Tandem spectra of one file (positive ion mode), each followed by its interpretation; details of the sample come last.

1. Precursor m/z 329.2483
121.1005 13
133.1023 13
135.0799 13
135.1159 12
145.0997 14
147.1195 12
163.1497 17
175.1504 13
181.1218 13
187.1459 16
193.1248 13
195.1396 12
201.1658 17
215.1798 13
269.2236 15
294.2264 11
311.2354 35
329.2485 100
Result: Ion formula C22H33O2+; adduct and structure open. Confidence 1.00. It comes off at 8.0 min.
Peak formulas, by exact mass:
  121.1005 = C9H13+
  133.1023 = C10H13+
  135.0799 = C9H11O+
  135.1159 = C10H15+
  145.0997 = C11H13+
  163.1497 = C12H19+
  181.1218 = C11H17O2+
  187.1459 = C14H19+
  195.1396 = C12H19O2+
  201.1658 = C15H21+
  215.1798 = C16H23+
  269.2236 = C20H29+ (C2H4O2 lost)
  311.2354 = C22H31O+ (H2O lost)
  329.2485 = C22H33O2+ precursor

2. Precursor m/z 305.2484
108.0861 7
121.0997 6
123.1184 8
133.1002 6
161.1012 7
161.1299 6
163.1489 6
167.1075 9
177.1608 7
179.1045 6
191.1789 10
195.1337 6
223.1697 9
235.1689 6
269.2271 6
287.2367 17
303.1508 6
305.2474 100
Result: Ion formula C20H33O2+; adduct and structure open. Confidence 1.00. It comes off at 8.1 min.
Peak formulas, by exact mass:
  121.0997 = C9H13+
  123.1184 = C9H15+
  133.1002 = C10H13+
  163.1489 = C12H19+
  167.1075 = C10H15O2+
  179.1045 = C11H15O2+
  191.1789 = C14H23+
  223.1697 = C14H23O2+ (C6H10 lost)
  235.1689 = C15H23O2+ (C5H10 lost)
  269.2271 = C20H29+ (2 H2O lost)
  287.2367 = C20H31O+ (H2O lost)
  305.2474 = C20H33O2+ precursor

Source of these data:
Species: Cyanobacteria
Instrument: maXis
Preparation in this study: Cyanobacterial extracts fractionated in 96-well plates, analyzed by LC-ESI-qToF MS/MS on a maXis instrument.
Sample: method: LC-ESI-qToF MS/MS, maXis
Project: Cyanobacteria
Accession: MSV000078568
